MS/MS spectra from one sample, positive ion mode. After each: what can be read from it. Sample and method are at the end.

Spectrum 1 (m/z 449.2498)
43.0174[141] <C2H3O+>;
57.0340[302] <C3H5O+>;
145.1017[160];
147.1158[134] <C11H15+>;
161.0428[146] <C6H9O5+>;
173.1298[144];
255.2079[1000] <C19H27+ loss of C6H10O7>;
255.2408[132];
256.2136[182];
280.9526[132]
Interpretation: Composition C25H37O7+; not identified further. Eluted at 11.0 min. Energy setting: 20.

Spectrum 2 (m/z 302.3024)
41.0380[141] <C3H5+>;
42.0345[37] <C2H4N+>;
43.0540[153] <C3H7+>;
44.0492[174] <C2H6N+>;
55.0530[51] <C4H7+>;
57.0702[65] <C4H9+>;
66.0488[36];
123.0439[41];
284.2920[99] <C18H38NO+ loss of H2O>;
302.3037[1000] <C18H40NO2+ (precursor)>
Interpretation: Composition C18H40NO2+; not identified further. Eluted at 11.0 min. Energy setting: 20.

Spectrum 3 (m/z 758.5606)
60.0795[29];
86.0950[24];
155.0765[28];
184.0712[1000] <C5H15NO4P+>;
185.0736[69];
758.5615[224] <C42H81NO8P+ (precursor)>
Interpretation: Lipid: PC 34:2 (C42H80NO8P, [M+H]+). Only the total of carbons and double bonds is known. Eluted at 11.1 min. Energy setting: 20.

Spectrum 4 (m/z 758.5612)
124.9987[91] <C2H6O4P+>;
184.0717[1000] <C5H15NO4P+>;
185.0726[43];
186.0766[27];
235.9066[28];
238.2455[29];
279.0934[29];
285.1620[30];
533.2615[30];
758.5622[334] <C42H81NO8P+ (precursor)>
Interpretation: Level 3: PC 34:2 | C42H80NO8P | [M+H]+. Eluted at 11.1 min. Energy setting: 20.

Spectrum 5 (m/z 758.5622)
86.0953[35];
124.9989[89] <C2H6O4P+>;
184.0714[1000] <C5H15NO4P+>;
185.0755[62];
296.9769[28];
366.1334[31];
383.1903[29];
460.1666[26];
465.2181[26];
758.5620[287] <C42H81NO8P+ (precursor)>
Interpretation: Level 3: PC 34:2 | C42H80NO8P | [M+H]+. Eluted at 11.1 min. Energy setting: 20.

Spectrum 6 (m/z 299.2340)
41.0384[557] <C3H5+>;
43.0537[477] <C3H7+>;
55.0538[519] <C4H7+>;
81.0695[439] <C6H9+>;
105.0679[672];
145.1011[672];
159.1147[450];
161.1315[920] <C12H17+ loss of C9H14O>;
281.2242[607] <C21H29+ loss of H2O>;
299.2352[1000] <C21H31O+ (precursor)>
Interpretation: Composition C21H31O+; not identified further. Eluted at 11.1 min. Energy setting: 20.

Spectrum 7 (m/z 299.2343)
43.0176[723] <C2H3O+>;
55.0553[321];
81.0696[359] <C6H9+>;
121.1006[286] <C9H13+ loss of C12H18O>;
131.0842[452] <C10H11+ loss of C11H20O>;
145.0995[315] <C11H13+ loss of C10H18O>;
161.1316[475] <C12H17+ loss of C9H14O>;
175.1456[481];
281.2248[886] <C21H29+ loss of H2O>;
299.2342[1000] <C21H31O+ (precursor)>
Interpretation: Composition C21H31O+; not identified further. Eluted at 11.1 min. Energy setting: 20.
Chance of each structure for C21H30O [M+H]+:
- C#CC1CCC2C3CC=C4CC(O)CCC4(C)C3CCC12C (5%)
- C=CC1=CCC2C3CCC4CC(=O)CCC4(C)C3CC(C)C12 (4%)
- C=CC1=CCC2C3CCC4CC(=O)CCC4(C)C3CCC12C (3%)
- none of these (88%)

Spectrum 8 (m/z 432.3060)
41.0384[150] <C3H5+>;
55.0541[195] <C4H7+>;
67.0542[130] <C5H7+>;
119.0851[232] <C9H11+>;
160.1215[134];
173.1331[156];
321.2554[197] <C24H33+ loss of C2H9NO4>;
339.2659[351] <C24H35O+ loss of C2H7NO3>;
414.2968[1000] <C26H40NO3+ loss of H2O>;
415.3001[398]
Interpretation: Composition C26H42NO4+; not identified further. Eluted at 11.2 min. Energy setting: 20.

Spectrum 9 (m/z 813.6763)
96.8870[31];
184.0710[1000] <C5H15NO4P+>;
185.0751[46];
631.5511[22];
668.3437[23];
704.0204[26];
811.5957[30];
811.6576[25];
813.6749[161] <C47H94N2O6P+ (precursor)>
Interpretation: [M+H]+ of SM 42:2;O2, C47H93N2O6P (rule-based lipid annotation). Eluted at 11.2 min. Energy setting: 20.

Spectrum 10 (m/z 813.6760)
87.1008[36];
124.9987[37];
184.0717[1000] <C5H15NO4P+>;
185.0747[39];
239.2327[38];
244.1469[35];
313.1219[40];
716.2372[40];
811.6641[42];
813.6735[133] <C47H94N2O6P+ (precursor)>
Interpretation: sphingomyelin; SM 42:2;O2; C47H93N2O6P; [M+H]+. Only the total of carbons and double bonds is known. Eluted at 11.2 min. Energy setting: 20.

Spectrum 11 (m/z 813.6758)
86.0947[27];
124.9984[21];
184.0714[1000] <C5H15NO4P+>;
185.0746[25];
472.2967[23];
595.8883[21];
607.5314[22];
765.4127[25];
811.5939[26];
813.6736[171] <C47H94N2O6P+ (precursor)>
Interpretation: Level 3: SM 42:2;O2 | C47H93N2O6P | [M+H]+. Sum composition; the individual chains are not resolved. Eluted at 11.2 min. Energy setting: 20.

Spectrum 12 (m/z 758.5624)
60.0795[56] <C3H10N+>;
124.9972[45];
166.0634[28];
184.0720[1000] <C5H15NO4P+>;
185.0745[35];
245.1302[31];
256.1276[32];
470.2845[45] <C21H45NO8P+>;
756.6027[43];
758.5607[274] <C42H81NO8P+ (precursor)>
Interpretation: Lipid: PC 34:2 (C42H80NO8P, [M+H]+). Only the total of carbons and double bonds is known. Eluted at 11.3 min. Energy setting: 20.

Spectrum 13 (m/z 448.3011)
145.0987[511];
199.1465[358] <C15H19+>;
309.2548[952] <C23H33+ loss of C3H9NO5>;
310.2570[325];
337.2510[365] <C24H33O+ loss of C2H9NO4>;
355.2594[1000] <C24H35O2+ loss of C2H7NO3>;
373.2714[351] <C24H37O3+ loss of C2H5NO2>;
412.2789[273];
430.2903[377];
448.3016[939] <C26H42NO5+ (precursor)>
Interpretation: Composition C26H42NO5+; not identified further. Class: Steroids and steroid derivatives. Eluted at 11.3 min. Energy setting: 20.

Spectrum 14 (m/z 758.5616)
44.0495[27];
60.0808[29];
105.0670[22];
124.9989[97] <C2H6O4P+>;
138.0523[38];
184.0715[1000] <C5H15NO4P+>;
185.0732[45];
362.9417[25];
731.5370[22];
758.5602[310] <C42H81NO8P+ (precursor)>
Interpretation: [M+H]+ of PC 34:2, C42H80NO8P (rule-based lipid annotation). Sum composition; the individual chains are not resolved. Eluted at 11.3 min. Energy setting: 20.

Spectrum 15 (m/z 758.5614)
98.9830[39];
124.9978[44];
184.0718[1000] <C5H15NO4P+>;
470.2846[23];
472.3001[21];
504.1558[20];
747.8824[21];
758.5622[331] <C42H81NO8P+ (precursor)>
Interpretation: phosphatidylcholine; PC 34:2; C42H80NO8P; [M+H]+. Only the total of carbons and double bonds is known. Eluted at 11.3 min. Energy setting: 20.

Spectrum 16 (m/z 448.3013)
145.0996[461] <C11H13+>;
199.1464[196] <C15H19+>;
201.1617[241] <C15H21+>;
309.2547[550] <C23H33+ loss of C3H9NO5>;
337.2473[364];
355.2600[832] <C24H35O2+ loss of C2H7NO3>;
356.2643[201];
373.2704[299] <C24H37O3+ loss of C2H5NO2>;
430.2916[281] <C26H40NO4+ loss of H2O>;
448.3025[1000] <C26H42NO5+ (precursor)>
Interpretation: Composition C26H42NO5+; not identified further. Class: Steroids and steroid derivatives. Eluted at 11.3 min. Energy setting: 20.

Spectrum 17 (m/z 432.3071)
119.0853[81] <C9H11+>;
131.0842[98] <C10H11+>;
145.1002[82] <C11H13+>;
149.1300[108];
159.1147[110] <C12H15+>;
215.1785[75] <C16H23+>;
321.2543[83] <C24H33+ loss of C2H9NO4>;
339.2658[154] <C24H35O+ loss of C2H7NO3>;
414.2960[1000] <C26H40NO3+ loss of H2O>;
415.3001[172]
Interpretation: Composition C26H42NO4+; not identified further. Eluted at 11.3 min. Energy setting: 20.

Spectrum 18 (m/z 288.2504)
41.0386[152] <C3H5+>;
43.0541[571] <C3H7+>;
44.0482[206];
45.0328[143] <C2H5O+>;
56.0494[296] <C3H6N+>;
57.0693[395] <C4H9+>;
74.0595[219] <C3H8NO+>;
242.2448[544];
243.2468[170];
288.2500[1000] <C16H34NO3+ (precursor)>
Interpretation: Ion C16H34NO3+, likely [M+H]+ of C16H33NO3; structure open. Eluted at 11.3 min. Energy setting: 20.
Chance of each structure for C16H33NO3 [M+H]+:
- 2-[dodecyl(2-hydroxyethyl)amino]acetic acid, CCCCCCCCCCCCN(CCO)CC(=O)O (50%)
- none of these (50%)

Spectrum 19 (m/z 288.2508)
41.0382[294] <C3H5+>;
43.0538[375] <C3H7+>;
56.0491[525] <C3H6N+>;
57.0694[406] <C4H9+>;
71.0852[132] <C5H11+>;
74.0597[158] <C3H8NO+>;
88.0754[154] <C4H10NO+>;
242.2455[592] <C15H32NO+ loss of CH2O2>;
243.2477[137];
288.2503[1000] <C16H34NO3+ (precursor)>
Interpretation: Ion C16H34NO3+, likely [M+H]+ of C16H33NO3; structure open. Class: Carboxylic acids and derivatives. Eluted at 11.4 min. Energy setting: 20.
Chance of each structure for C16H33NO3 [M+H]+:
- 2-[dodecyl(2-hydroxyethyl)amino]acetic acid, CCCCCCCCCCCCN(CCO)CC(=O)O (48%)
- none of these (52%)

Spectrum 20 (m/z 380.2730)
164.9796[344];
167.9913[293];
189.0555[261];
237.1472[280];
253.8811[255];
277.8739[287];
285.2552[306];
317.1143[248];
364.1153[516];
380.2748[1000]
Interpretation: No confident match or formula. Eluted at 11.4 min. Energy setting: 20.

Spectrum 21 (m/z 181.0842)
55.0543[1000] <C4H7+ loss of C6H6O3>;
101.9186[95];
135.0806[453];
155.9453[95]
Interpretation: Composition C10H13O3+; not identified further. Eluted at 11.4 min. Energy setting: 20.

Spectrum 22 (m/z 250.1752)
41.0380[431] <C3H5+>;
43.0184[468] <C2H3O+>;
57.0674[404];
67.0536[550] <C5H7+ loss of C8H18NNaO2>;
69.0689[459] <C5H9+ loss of C8H16NNaO2>;
81.0690[1000] <C6H9+ loss of C7H16NNaO2>;
106.0745[789];
133.0985[633];
171.1165[449];
250.1753[862] <C13H25NNaO2+ (precursor)>
Interpretation: Composition C13H25NNaO2+; not identified further. Another ion of the same compound would help confirm this. Eluted at 11.4 min. Energy setting: 20.

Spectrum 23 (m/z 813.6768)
124.9986[70] <C2H6O4P+>;
184.0714[1000] <C5H15NO4P+>;
185.0753[93];
321.2480[24];
416.9315[26];
470.2834[46];
492.2554[36];
634.5126[26];
771.8195[43];
813.6705[140] <C47H94N2O6P+ (precursor)>
Interpretation: Fragments are those of a sphingomyelin. Mass fits SM 42:2;O2, C47H93N2O6P, as [M+H]+. Only the total of carbons and double bonds is known. Eluted at 11.4 min. Energy setting: 20.

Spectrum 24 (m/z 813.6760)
124.9977[66] <C4HN2O3+>;
129.1030[28];
148.0741[43] <C9H10NO+>;
184.0719[1000] <C5H15NO4P+>;
185.0741[63];
377.3406[35];
470.2804[31];
471.2836[56];
811.5995[45];
813.6749[241] <C47H94N2O6P+ (precursor)>
Interpretation: sphingomyelin; SM 42:2;O2; C47H93N2O6P; [M+H]+. Eluted at 11.4 min. Energy setting: 20.

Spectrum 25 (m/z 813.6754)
124.9983[52];
184.0717[1000] <C5H15NO4P+>;
185.0722[46];
470.2810[46];
471.2864[29];
482.7709[24];
731.1279[24];
806.1647[39];
811.6557[24];
813.6765[213] <C47H94N2O6P+ (precursor)>
Interpretation: sphingomyelin; SM 42:2;O2; C47H93N2O6P; [M+H]+. Only the total of carbons and double bonds is known. Eluted at 11.4 min. Energy setting: 20.

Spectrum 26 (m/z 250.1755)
45.0324[750] <C2H5O+>;
46.0643[725] <C2H8N+>;
53.0380[575] <C4H5+ loss of C9H20NNaO2>;
56.9653[600];
67.0540[550] <C5H7+ loss of C8H18NNaO2>;
95.0827[612];
129.0661[612];
191.1033[788] <C10H16NaO2+ loss of C3H9N>;
222.9836[650];
250.1769[1000] <C13H25NNaO2+ (precursor)>
Interpretation: Ion C13H25NNaO2+, likely [M+Na]+ of C13H25NO2; structure open. Another ion of the same compound would help confirm this. Eluted at 11.5 min. Energy setting: 20.

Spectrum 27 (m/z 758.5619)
45.0325[25];
65.0376[39];
184.0718[1000] <C5H15NO4P+>;
185.0744[106];
661.5717[20];
677.8084[26];
744.0157[27];
758.5610[242] <C42H81NO8P+ (precursor)>
Interpretation: Fragments are those of a phosphatidylcholine. Mass fits PC 34:2, C42H80NO8P, as [M+H]+. Sum composition; the individual chains are not resolved. Eluted at 11.5 min. Energy setting: 20.

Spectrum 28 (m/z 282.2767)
41.0440[738];
45.0324[1000] <C2H5O+>;
55.0168[592] <C3H3O+>;
55.0536[932] <C4H7+>;
57.0692[980] <C4H9+>;
69.0694[980] <C5H9+>;
82.0643[543] <C5H8N+>;
101.9296[515];
152.0615[466];
154.1213[485] <C9H16NO+ loss of C9H20>
Interpretation: Composition C18H36NO+; not identified further. Eluted at 11.5 min. Energy setting: 20.

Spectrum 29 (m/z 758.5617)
44.0486[48] <C2H6N+>;
104.1059[26];
124.9990[43] <C2H6O4P+>;
132.1014[29];
184.0712[1000] <C5H15NO4P+>;
185.0742[30];
199.0174[35];
592.2266[21];
608.5013[20];
758.5624[240] <C42H81NO8P+ (precursor)>
Interpretation: phosphatidylcholine; PC 34:2; C42H80NO8P; [M+H]+. Only the total of carbons and double bonds is known. Eluted at 11.5 min. Energy setting: 20.

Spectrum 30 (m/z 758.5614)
125.0003[41];
166.0608[45] <C5H13NO3P+>;
184.0716[1000] <C5H15NO4P+>;
184.1154[36];
185.0741[76];
245.1357[26];
363.2040[34];
471.2889[28];
723.5064[49];
758.5598[314] <C42H81NO8P+ (precursor)>
Interpretation: PC 34:2, C42H80NO8P, [M+H]+; phosphatidylcholine by its class-specific fragments. Eluted at 11.5 min. Energy setting: 20.

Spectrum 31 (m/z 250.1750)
41.0381[736] <C3H5+>;
55.0533[821] <C4H7+ loss of C9H18NNaO2>;
66.0215[170];
99.9669[340];
103.0260[85];
105.0685[406] <C8H9+ loss of C5H16NNaO2>;
130.9983[321];
165.0681[340];
221.1893[198];
250.1750[1000] <C13H25NNaO2+ (precursor)>
Interpretation: Ion C13H25NNaO2+, likely [M+Na]+ of C13H25NO2; structure open. Another ion of the same compound would help confirm this. Eluted at 11.6 min. Energy setting: 20.

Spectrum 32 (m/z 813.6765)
124.9982[107];
126.0550[34];
184.0714[1000] <C5H15NO4P+>;
185.0756[37];
441.1210[23];
596.0683[22];
690.9432[24];
811.5945[25];
811.6510[29];
813.6785[172] <C47H94N2O6P+ (precursor)>
Interpretation: SM 42:2;O2, C47H93N2O6P, [M+H]+; sphingomyelin by its class-specific fragments. Eluted at 11.6 min. Energy setting: 20.

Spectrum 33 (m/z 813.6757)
124.9979[33];
184.0715[1000] <C5H15NO4P+>;
185.0754[58];
811.6036[20];
811.6632[29];
813.6753[174] <C47H94N2O6P+ (precursor)>
Interpretation: Level 3: SM 42:2;O2 | C47H93N2O6P | [M+H]+. Eluted at 11.6 min. Energy setting: 20.

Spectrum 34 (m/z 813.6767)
45.0325[23];
124.9988[77] <C2H6O4P+>;
184.0713[1000] <C5H15NO4P+>;
184.1071[32];
185.0733[63];
347.1977[22];
749.3498[23];
795.6644[25];
813.6741[184] <C47H94N2O6P+ (precursor)>
Interpretation: sphingomyelin; SM 42:2;O2; C47H93N2O6P; [M+H]+. Eluted at 11.7 min. Energy setting: 20.

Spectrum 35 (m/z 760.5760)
123.1181[25];
184.0719[1000] <C5H15NO4P+>;
185.0768[35];
758.5610[95];
760.5739[116] <C42H83NO8P+ (precursor)>
Interpretation: phosphatidylcholine; PC 34:1; C42H82NO8P; [M+H]+. Eluted at 11.7 min. Energy setting: 20.

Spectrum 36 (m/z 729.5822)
43.0164[74];
126.0535[99] <C6H8NO2+>;
184.0721[1000] <C5H15NO4P+>;
184.0922[97];
185.0739[137];
205.0882[80];
324.0902[61];
328.1808[71];
636.0308[101];
729.5769[198] <C41H82N2O6P+ (precursor)>
Interpretation: SM 36:2;O2, C41H81N2O6P, [M+H]+; sphingomyelin by its class-specific fragments. Sum composition; the individual chains are not resolved. Eluted at 11.7 min. Energy setting: 20.

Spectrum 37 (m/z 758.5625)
43.0405[29];
120.0044[25];
124.9988[76] <C2H6O4P+>;
184.0713[1000] <C5H15NO4P+>;
185.0777[48];
248.1244[29];
400.1049[24];
472.3263[28];
724.4714[35];
758.5577[320] <C42H81NO8P+ (precursor)>
Interpretation: Lipid: PC 34:2 (C42H80NO8P, [M+H]+). Sum composition; the individual chains are not resolved. Eluted at 11.7 min. Energy setting: 20.

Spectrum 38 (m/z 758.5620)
148.9709[35];
184.0717[1000] <C5H15NO4P+>;
185.0756[20];
479.3287[23];
487.1399[21];
527.1100[21];
641.2888[20];
758.5603[328] <C42H81NO8P+ (precursor)>
Interpretation: Fragments are those of a phosphatidylcholine. Mass fits PC 34:2, C42H80NO8P, as [M+H]+. Eluted at 11.7 min. Energy setting: 20.

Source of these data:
Organism: Homo sapiens
MS platform: Bruker TIMS tof MS
Preparation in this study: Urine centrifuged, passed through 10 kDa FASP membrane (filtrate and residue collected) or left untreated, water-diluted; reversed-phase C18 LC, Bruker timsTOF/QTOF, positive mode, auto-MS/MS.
Extract: FASP residue (concentrate)
Material: urine
Sample: chromatography: Reversed phase; Bruker Intensity Solo 1.8 C18-2 (2.1 × 100 mm 1.8 μm 90 Å)
Title: Evaluation of FASP protocol for a mass spectrometry based multiomics analysis of urine sample
